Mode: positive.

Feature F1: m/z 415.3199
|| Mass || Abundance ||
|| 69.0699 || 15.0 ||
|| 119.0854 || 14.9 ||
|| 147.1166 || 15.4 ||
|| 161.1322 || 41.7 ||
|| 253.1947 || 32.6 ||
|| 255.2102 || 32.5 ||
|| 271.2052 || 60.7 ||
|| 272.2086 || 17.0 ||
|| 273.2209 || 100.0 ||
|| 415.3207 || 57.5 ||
Ion formula C27H43O3+; adduct and structure open. Confidence 1.00. It comes off at 412 s.
Annotated peaks: 415.3207 precursor; 273.2209 C19H29O+; 271.2052 C19H27O+; 255.2102 C19H27+; 253.1947 C19H25+; 161.1322 C12H17+; 147.1166 C11H15+; 119.0854 C9H11+; 69.0699 C5H9+

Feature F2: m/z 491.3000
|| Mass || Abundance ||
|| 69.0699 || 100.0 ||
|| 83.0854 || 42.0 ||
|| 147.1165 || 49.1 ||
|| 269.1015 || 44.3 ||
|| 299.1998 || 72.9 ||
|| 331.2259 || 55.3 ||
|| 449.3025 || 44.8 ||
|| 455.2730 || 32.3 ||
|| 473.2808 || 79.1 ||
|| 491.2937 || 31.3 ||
Ion formula C28H43O7+; adduct and structure open. Confidence 0.97. It comes off at 414 s.
Annotated peaks: 491.2937 precursor; 331.2259 C21H31O3+; 299.1998 C20H27O2+; 269.1015 C13H17O6+; 147.1165 C11H15+; 83.0854 C6H11+; 69.0699 C5H9+

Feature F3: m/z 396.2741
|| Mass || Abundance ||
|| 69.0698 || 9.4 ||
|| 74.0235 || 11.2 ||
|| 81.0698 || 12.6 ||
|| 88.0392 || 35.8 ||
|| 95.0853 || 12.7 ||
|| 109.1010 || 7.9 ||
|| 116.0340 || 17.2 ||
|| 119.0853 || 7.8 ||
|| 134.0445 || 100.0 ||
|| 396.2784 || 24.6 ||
Likely formula C22H37NO5 ([M+H]+, ion C22H38NO5+). Class: Carboxylic acids and derivatives. Confidence 0.98. It comes off at 415 s.
Annotated peaks: 396.2784 precursor; 134.0445 C4H8NO4+; 119.0853 C9H11+; 116.0340 C4H6NO3+; 109.1010 C8H13+; 95.0853 C7H11+; 88.0392 C3H6NO2+; 81.0698 C6H9+; 74.0235 C2H4NO2+; 69.0698 C5H9+

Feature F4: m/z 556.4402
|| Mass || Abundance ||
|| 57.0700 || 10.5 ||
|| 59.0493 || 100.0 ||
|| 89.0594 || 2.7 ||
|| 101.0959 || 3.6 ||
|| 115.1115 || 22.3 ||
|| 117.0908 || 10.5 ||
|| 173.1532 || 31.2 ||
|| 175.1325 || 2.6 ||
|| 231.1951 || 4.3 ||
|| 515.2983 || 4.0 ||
Likely formula C28H58O9 ([M+NH4]+, ion C28H62NO9+). Confidence 0.97. It comes off at 415 s.
Possible structures for C28H58O9 [M+NH4]+ (probability): CCCCOCC(C)OCC(C)OCC(C)OCC(C)OCC(C)OCC(C)OCC(C)OCC(C)O: 0.49; CCCCOC(C)COC(C)COC(C)COC(C)COC(C)COC(C)COC(C)COC(C)CO: 0.08; none of these: 0.43
Annotated peaks: 231.1951 C13H27O3+; 173.1532 C10H21O2+; 117.0908 C6H13O2+; 115.1115 C7H15O+; 59.0493 C3H7O+; 57.0700 C4H9+

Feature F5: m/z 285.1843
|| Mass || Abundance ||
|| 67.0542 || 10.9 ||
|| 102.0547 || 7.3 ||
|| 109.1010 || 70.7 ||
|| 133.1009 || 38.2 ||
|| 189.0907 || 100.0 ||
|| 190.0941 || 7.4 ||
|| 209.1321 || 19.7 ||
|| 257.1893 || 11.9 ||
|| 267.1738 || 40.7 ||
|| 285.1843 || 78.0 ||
Ion formula C19H25O2+; adduct and structure open. Confidence 1.00. It comes off at 417 s.
Annotated peaks: 285.1843 precursor; 267.1738 C19H23O+ (loss of H2O); 257.1893 C18H25O+ (loss of CO); 209.1321 C16H17+ (loss of C3H8O2); 189.0907 C12H13O2+ (loss of C7H12); 133.1009 C10H13+; 109.1010 C8H13+; 67.0542 C5H7+

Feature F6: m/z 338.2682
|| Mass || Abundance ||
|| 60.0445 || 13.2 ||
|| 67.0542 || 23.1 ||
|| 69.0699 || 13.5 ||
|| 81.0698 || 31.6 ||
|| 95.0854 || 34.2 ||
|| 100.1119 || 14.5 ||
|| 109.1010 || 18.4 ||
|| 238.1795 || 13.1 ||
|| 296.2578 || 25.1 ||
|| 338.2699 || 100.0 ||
Ion formula C20H36NO3+; adduct and structure open. Confidence 1.00. It comes off at 421 s.
Annotated peaks: 338.2699 precursor; 296.2578 C18H34NO2+ (loss of C2H2O); 238.1795 C14H24NO2+; 109.1010 C8H13+; 100.1119 C6H14N+; 95.0854 C7H11+; 81.0698 C6H9+; 69.0699 C5H9+; 67.0542 C5H7+; 60.0445 C2H6NO+

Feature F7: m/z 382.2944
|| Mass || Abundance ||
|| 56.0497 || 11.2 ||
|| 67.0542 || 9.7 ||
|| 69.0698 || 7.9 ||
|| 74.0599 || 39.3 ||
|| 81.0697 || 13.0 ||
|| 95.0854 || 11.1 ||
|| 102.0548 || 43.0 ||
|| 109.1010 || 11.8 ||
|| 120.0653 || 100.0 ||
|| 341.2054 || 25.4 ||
Ion formula C22H40NO4+; adduct and structure open. Confidence 1.00. It comes off at 425 s.
Annotated peaks: 120.0653 C4H10NO3+; 109.1010 C8H13+; 102.0548 C4H8NO2+; 95.0854 C7H11+; 81.0697 C6H9+; 74.0599 C3H8NO+; 69.0698 C5H9+; 67.0542 C5H7+; 56.0497 C3H6N+

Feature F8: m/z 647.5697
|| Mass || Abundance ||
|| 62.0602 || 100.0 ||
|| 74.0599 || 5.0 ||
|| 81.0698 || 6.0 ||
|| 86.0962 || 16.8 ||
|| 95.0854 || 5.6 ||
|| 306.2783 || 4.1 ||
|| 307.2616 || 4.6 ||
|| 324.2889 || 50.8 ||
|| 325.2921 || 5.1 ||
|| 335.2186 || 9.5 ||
Ion formula C40H75N2O4+; adduct and structure open. Confidence 0.93. It comes off at 430 s.
Annotated peaks: 324.2889 C20H38NO2+; 307.2616 C20H35O2+; 306.2783 C20H36NO+; 95.0854 C7H11+; 86.0962 C5H12N+; 81.0698 C6H9+; 74.0599 C3H8NO+; 62.0602 C2H8NO+

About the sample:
Sample origin: Alternaria
MS platform: Q Exactive
Extract: ethyl acetate
Time: 3 weeks
Method: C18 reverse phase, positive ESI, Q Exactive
Material: fungal culture extract
Data set: Chemical and Genetic Fungal Diversity
